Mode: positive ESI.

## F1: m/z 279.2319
strong (>30%): 57.0704 [C4H9+] 67.0546 [C5H7+] 69.0702 [C5H9+] 81.0701 [C6H9+ (C12H22O2 lost)] 83.0856 [C6H11+ (C12H20O2 lost)] 93.0700 [C7H9+ (C11H22O2 lost)] 95.0856 [C7H11+ (C11H20O2 lost)] 107.0857 [C8H11+ (C10H20O2 lost)] 109.1014 [C8H13+ (C10H18O2 lost)] 127.1121 [C8H15O+ (C10H16O lost)] 135.1171 [C10H15+ (C8H16O2 lost)] 279.2319 [precursor]
medium (5-30%): 55.0547 [C4H7+] 71.0858 [C5H11+] 79.0544 [C6H7+] 85.0649 [C5H9O+ (C13H22O lost)] 85.1012 [C6H13+ (C12H18O2 lost)] 91.0543 [C7H7+ (C11H24O2 lost)] 97.0649 [C6H9O+ (C12H22O lost)] 97.1013 [C7H13+ (C11H18O2 lost)] 105.0701 [C8H9+ (C10H22O2 lost)] 111.0808 [C7H11O+ (C11H20O lost)] 111.1171 [C8H15+ (C10H16O2 lost)] 119.0859 [C9H11+ (C9H20O2 lost)] 121.1015 [C9H13+ (C9H18O2 lost)] 123.1171 [C9H15+ (C9H16O2 lost)] 133.1017 [C10H13+ (C8H18O2 lost)] 137.0965 [C9H13O+ (C9H18O lost)] 137.1329 [C10H17+ (C8H14O2 lost)] 147.1172 [C11H15+ (C7H16O2 lost)] 149.1327 [C11H17+ (C7H14O2 lost)] 153.1276 [C10H17O+ (C8H14O lost)] 161.1326 [C12H17+ (C6H14O2 lost)] 243.2113 [C18H27+ (2 H2O lost)] 245.2264 261.2216 [C18H29O+ (H2O lost)]
What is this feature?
The ion is C18H31O2+. Class: Fatty Acyls. Estimated probability 1.00. Elutes at 5.1 min.

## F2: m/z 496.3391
strong (>30%): 184.0738 [C5H15NO4P+]
medium (5-30%): 81.0701 [C6H9+] 86.0966 [C5H12N+] 88.0394 [C3H6NO2+] 89.0597 104.1072 [C5H14NO+] 106.0500 [C3H8NO3+] 125.0002 [C2H6O4P+] 155.0106 [C3H8O5P+] 165.0910 [C10H13O2+] 313.2739 [C19H37O3+ (C5H14NO4P lost)]
weak (<5%): 57.0704 [C4H9+] 71.0859 91.8885 95.0856 [C7H11+] 97.1013 109.1014 133.0863 185.0772 361.2316 393.2411 [C19H38O6P+ (C5H13NO lost)]
What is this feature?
LPC 16:0, C24H50NO7P, [M+H]+; lysophosphatidylcholine by its class-specific fragments. Elutes at 5.2 min.

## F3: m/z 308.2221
strong (>30%): 192.1387 [C12H18NO+ (C6H12O2 lost)] 290.2115 [C18H28NO2+ (H2O lost)]
medium (5-30%): 57.0704 [C4H9+] 67.0546 [C5H7+] 71.0858 [C5H11+] 80.0496 [C5H6N+] 81.0700 [C6H9+] 97.1013 [C7H13+] 99.0806 [C6H11O+] 107.0856 [C8H11+] 125.0965 [C8H13O+ (C10H17NO2 lost)] 138.1282 [C9H16N+ (C9H14O3 lost)] 151.0966 164.1072 [C10H14NO+ (C8H16O2 lost)] 193.1424 291.1961 [C18H27O3+ (NH3 lost)] 291.2149 308.2222 [precursor]
weak (<5%): 69.0703 79.0544 83.0856 [C6H11+] 85.1013 [C6H13+] 89.0597 90.9766 93.0701 [C7H9+] 95.0858 109.1014 [C8H13+ (C10H17NO3 lost)] 135.0808 153.0914 [C9H13O2+ (C9H17NO lost)] 165.1107 166.0865 [C9H12NO2+ (C9H18O lost)] 189.1126 210.1490 221.1539 262.2168 [C17H28NO+ (CH2O2 lost)] 263.2007
Annotation?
The ion is C18H30NO3+. Estimated probability 0.99. Elutes at 5.2 min.

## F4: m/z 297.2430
strong (>30%): 57.0704 [C4H9+] 67.0546 [C5H7+] 69.0702 [C5H9+] 71.0858 [C5H11+] 81.0700 [C6H9+] 83.0857 [C6H11+] 87.0441 [C4H7O2+] 93.0700 [C7H9+] 95.0856 [C7H11+] 97.1013 [C7H13+] 107.0858 [C8H11+ (C10H22O3 lost)] 109.1014 [C8H13+ (C10H20O3 lost)] 121.1014 [C9H13+ (C9H20O3 lost)] 135.1172 [C10H15+ (C8H18O3 lost)] 279.2322 [C18H31O2+ (H2O lost)]
medium (5-30%): 55.0548 [C4H7+] 79.0544 [C6H7+] 82.9450 85.0648 [C5H9O+] 85.1012 [C6H13+] 89.0598 99.0805 [C6H11O+ (C12H22O2 lost)] 111.0808 [C7H11O+ (C11H22O2 lost)] 111.1169 [C8H15+ (C10H18O3 lost)] 123.0805 [C8H11O+ (C10H22O2 lost)] 123.1171 [C9H15+ (C9H18O3 lost)] 133.1015 [C10H13+ (C8H20O3 lost)] 137.1329 [C10H17+ (C8H16O3 lost)] 141.1277 [C9H17O+ (C9H16O2 lost)] 149.0958 [C10H13O+ (C8H20O2 lost)] 149.1327 [C11H17+ (C7H16O3 lost)] 151.1483 [C11H19+ (C7H14O3 lost)] 155.1432 [C10H19O+ (C8H14O2 lost)] 243.2113 [C18H27+ (3 H2O lost)] 254.2840 261.2213 [C18H29O+ (2 H2O lost)]
Which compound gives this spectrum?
The ion is C18H33O3+. Estimated probability 1.00. Elutes at 5.2 min.

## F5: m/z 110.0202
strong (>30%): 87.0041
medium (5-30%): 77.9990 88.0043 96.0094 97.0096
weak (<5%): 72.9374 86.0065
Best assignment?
Not annotated. Elutes at 5.3 min.

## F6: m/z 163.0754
strong (>30%): 57.0704 89.0598 105.0336 [C7H5O+ (C3H6O lost)] 119.0495 [C8H7O+ (C2H4O lost)] 163.0755 [precursor]
medium (5-30%): 55.0547 [C4H7+ (C6H4O2 lost)] 69.0339 [C4H5O+ (C6H6O lost)] 72.9373 83.0857 85.0287 [C4H5O2+ (C6H6 lost)] 99.0442 [C5H7O2+ (C5H4 lost)] 100.0245 101.0964 106.0371 107.0606 107.0706 113.9640 119.0856 [C9H11+ (CO2 lost)] 121.1016 124.0873 131.9745 140.0304 146.0815 148.0872
weak (<5%): 59.0609 60.0449 62.9820 65.0793 82.0140 90.0631 91.0544 [C7H7+ (C3H4O2 lost)] 107.0857 117.0546 125.1502 137.0966 153.0331
What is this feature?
C10H11O2+; most likely C10H10O2 as [M+H]+. No structure assigned. Estimated probability 0.93. Elutes at 5.3 min.
Possible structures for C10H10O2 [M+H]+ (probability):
Benzoylacetone, CC(=O)CC(=O)c1ccccc1, p=0.18
Allyl benzoate, C=CCOC(=O)c1ccccc1, p=0.18
not listed, p=0.64

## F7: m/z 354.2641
strong (>30%): 179.1069 [C11H15O2+ (C9H21NO2 lost)] 193.1229 [C12H17O2+ (C8H19NO2 lost)] 291.1956 [C18H27O3+ (C2H9NO lost)]
medium (5-30%): 67.0546 [C5H7+] 71.0858 [C5H11+] 79.0544 [C6H7+] 107.0857 [C8H11+] 109.1014 [C8H13+] 125.0964 [C8H13O+] 151.1121 [C10H15O+] 165.0911 [C10H13O2+ (C10H23NO2 lost)] 171.1018 [C9H15O3+ (C11H21NO lost)] 180.1104 194.1263 245.1901 [C17H25O+ (C3H11NO3 lost)] 263.2008 [C17H27O2+ (C3H9NO2 lost)] 292.1988 309.2065 [C18H29O4+ (C2H7N lost)]
weak (<5%): 81.0701 [C6H9+] 93.0700 99.0804 135.0807 135.1170 137.0965 153.0910 175.1118 177.1278 [C12H17O+ (C8H19NO3 lost)] 273.1847
What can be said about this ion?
C20H36NO4+; most likely C20H32O4 as [M+NH4]+. No structure assigned. Class: Fatty Acyls. Estimated probability 0.97. Elutes at 5.3 min.
Possible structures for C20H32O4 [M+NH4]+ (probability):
CCCCCc1ccc(C(=O)CCCCCCCC(=O)OCC)o1 (in silico), p=0.11
not listed, p=0.89

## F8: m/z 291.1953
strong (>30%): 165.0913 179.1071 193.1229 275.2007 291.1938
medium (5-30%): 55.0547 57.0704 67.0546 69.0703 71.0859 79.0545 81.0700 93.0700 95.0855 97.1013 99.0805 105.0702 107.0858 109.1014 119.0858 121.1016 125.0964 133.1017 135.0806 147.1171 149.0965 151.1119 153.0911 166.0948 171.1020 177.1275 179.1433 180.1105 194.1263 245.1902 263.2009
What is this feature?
Not annotated. Elutes at 5.3 min.

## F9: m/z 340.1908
strong (>30%): 112.0759 [C6H10NO+] 131.0495 [C9H7O+] 161.0598 [C10H9O2+ (C11H17NO lost)] 179.1307 [C11H17NO+•] 340.1909 [precursor]
medium (5-30%): 69.0702 [C5H9+] 84.0809 [C5H10N+] 86.0965 [C5H12N+] 103.0543 [C8H7+] 113.0792 132.0528 138.0918 [C8H12NO+] 164.1072 [C10H14NO+ (C11H12O2 lost)] 180.1341 227.1068 [C15H15O2+ (C6H11NO lost)]
weak (<5%): 85.0887 135.0444 [C8H7O2+] 162.0630 255.1016 [C16H15O3+ (C5H11N lost)]
Annotation?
The ion is C21H26NO3+. Estimated probability 0.99. Elutes at 5.4 min.

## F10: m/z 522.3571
strong (>30%): 104.1071 [C5H14NO+] 184.0737 [C5H15NO4P+]
medium (5-30%): 60.0812 [C3H10N+] 86.0965 [C5H12N+] 105.0700 [C8H9+] 125.0002 [C2H6O4P+]
weak (<5%): 89.0597 105.1104 185.0773 522.3568 [precursor]
Best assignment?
Fragments are those of a lysophosphatidylcholine. Mass fits LPC 18:1, C26H52NO7P, as [M+H]+. Elutes at 5.4 min.

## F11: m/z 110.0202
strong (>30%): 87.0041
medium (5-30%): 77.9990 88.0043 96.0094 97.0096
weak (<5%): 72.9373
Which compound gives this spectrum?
No annotation. Elutes at 5.5 min.

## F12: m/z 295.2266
strong (>30%): 71.0858 [C5H11+] 81.0700 [C6H9+] 93.0699 [C7H9+] 135.1171 [C10H15+ (C8H16O3 lost)] 179.1433 [C12H19O+ (C6H12O2 lost)] 277.2163 [C18H29O2+ (H2O lost)]
medium (5-30%): 55.0547 [C4H7+] 57.0704 67.0546 [C5H7+] 69.0702 [C5H9+] 79.0544 [C6H7+] 83.0493 [C5H7O+] 83.0856 [C6H11+] 90.9767 91.0542 [C7H7+] 95.0855 [C7H11+] 97.0649 [C6H9O+ (C12H22O2 lost)] 99.0805 [C6H11O+ (C12H20O2 lost)] 105.0700 [C8H9+ (C10H22O3 lost)] 107.0492 [C7H7O+ (C11H24O2 lost)] 107.0856 [C8H11+ (C10H20O3 lost)] 109.1013 [C8H13+ (C10H18O3 lost)] 119.0858 [C9H11+ (C9H20O3 lost)] 121.1014 [C9H13+ (C9H18O3 lost)] 133.1015 [C10H13+ (C8H18O3 lost)] 149.1327 [C11H17+ (C7H14O3 lost)] 151.1118 [C10H15O+ (C8H16O2 lost)] 158.9640 161.1325 [C12H17+ (C6H14O3 lost)] 163.1117 [C11H15O+ (C7H16O2 lost)] 180.1466 221.1172 278.2196
weak (<5%): 131.0858 [C10H11+ (C8H20O3 lost)] 137.0965 [C9H13O+ (C9H18O2 lost)] 145.1014 [C11H13+ (C7H18O3 lost)]
Identity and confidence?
[M+H]+ of FA 18:3;O, C18H30O3; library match, given at the level the spectrum supports. Compound class: fatty acid. Elutes at 5.5 min.

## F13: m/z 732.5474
strong (>30%): 57.0704 [C4H9+] 71.0859 [C5H11+] 89.0598 [C4H9O2+] 133.0863 [C6H13O3+]
medium (5-30%): 73.0651 [C4H9O+] 85.1013 [C6H13+] 87.0441 [C4H7O2+] 117.0912 [C6H13O2+] 177.1124 [C8H17O4+]
weak (<5%): 69.0702 [C5H9+] 90.0631 97.1012 [C7H13+] 111.1170 131.0707
What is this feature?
C36H78NO13+; most likely C36H74O13 as [M+NH4]+. No structure assigned. Class: Organooxygen compounds. Estimated probability 0.92. Elutes at 5.6 min.
Possible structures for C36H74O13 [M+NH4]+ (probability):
CCCCCCCCCCCCOCCOCCOCCOCCOCCOCCOCCOCCOCCOCCOCCOCCO, p=0.46
not listed, p=0.54

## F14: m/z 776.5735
strong (>30%): 57.0704 [C4H9+] 71.0858 [C5H11+] 89.0598 [C4H9O2+] 133.0863 [C6H13O3+]
medium (5-30%): 73.0650 [C4H9O+] 85.1013 [C6H13+] 87.0441 [C4H7O2+] 117.0912 [C6H13O2+] 177.1125 [C8H17O4+]
weak (<5%): 69.0701 [C5H9+] 90.0631 97.1013 111.1170 [C8H15+] 131.0707
Which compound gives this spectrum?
C38H82NO14+; most likely C38H78O14 as [M+NH4]+. No structure assigned. Class: Organooxygen compounds. Estimated probability 0.93. Elutes at 5.6 min.
Possible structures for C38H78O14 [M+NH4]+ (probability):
CCCCCCCCCCCCOCCOCCOCCOCCOCCOCCOCCOCCOCCOCCOCCOCCOCCO, p=0.47
not listed, p=0.53

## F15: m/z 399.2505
strong (>30%): 55.0547 [C4H7+] 57.0704 [C4H9+ (piece *CCCC)] 83.0857 [C6H11+] 101.0962 [C6H13O+ (piece *CCOCCCC)] 199.0736 [C6H16O5P+] 299.1620 [C12H28O6P+ (piece *OP(=O)(OCCOCCCC)OCCOCCCC)]
medium (5-30%): 58.0656 59.0496 [C3H7O+] 59.0608 71.0858 [C5H11+] 89.0598 [C4H9O2+] 98.9842 [H4O4P+] 125.0001 [C2H6O4P+] 143.0106 [C2H8O5P+] 200.0770 300.1657 399.2505 [precursor]
weak (<5%): 58.0737 85.1013 101.0599 133.0862 [C6H13O3+] 225.0885 243.0991 [C8H20O6P+ (C10H20O lost)]
Identity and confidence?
[M+H]+ of C18H39O7P: Tri(butoxyethyl)phosphate, CCCCOCCOP(=O)(OCCOCCCC)OCCOCCCC. Class: Organic phosphoric acids and derivatives. Estimated probability 0.95. Elutes at 5.6 min.
Possible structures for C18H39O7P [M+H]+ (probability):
Tri(butoxyethyl)phosphate, CCCCOCCOP(=O)(OCCOCCCC)OCCOCCCC, p=0.95
not listed, p=0.05

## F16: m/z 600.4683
strong (>30%): 57.0704 [C4H9+] 71.0858 [C5H11+] 89.0597 [C4H9O2+] 133.0862 [C6H13O3+]
medium (5-30%): 73.0650 [C4H9O+] 85.1013 [C6H13+] 87.0441 [C4H7O2+] 117.0912 [C6H13O2+] 177.1123 [C8H17O4+]
weak (<5%): 69.0702 [C5H9+] 83.0856 [C6H11+] 90.0631 97.1012 [C7H13+] 99.1168 [C7H15+] 111.1169 [C8H15+] 134.0895 221.1383 [C10H21O5+]
Best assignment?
Neutral formula C30H62O10 ([M+NH4]+); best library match Polidocanol, SMILES CCCCCCCCCCCCOCCOCCOCCOCCOCCOCCOCCOCCOCCO. Chain isomers are possible. Belongs to Organic oxygen compounds / Organooxygen compounds. Elutes at 5.6 min.

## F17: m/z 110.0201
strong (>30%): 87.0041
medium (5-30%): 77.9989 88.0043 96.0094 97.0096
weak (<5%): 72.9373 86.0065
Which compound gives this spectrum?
No annotation. Elutes at 5.6 min.

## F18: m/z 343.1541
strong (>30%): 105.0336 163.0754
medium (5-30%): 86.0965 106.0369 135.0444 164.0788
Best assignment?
Not annotated. Elutes at 5.7 min.

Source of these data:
Organism or sample type: Homo sapiens
Acquired on: Q Exactive
Study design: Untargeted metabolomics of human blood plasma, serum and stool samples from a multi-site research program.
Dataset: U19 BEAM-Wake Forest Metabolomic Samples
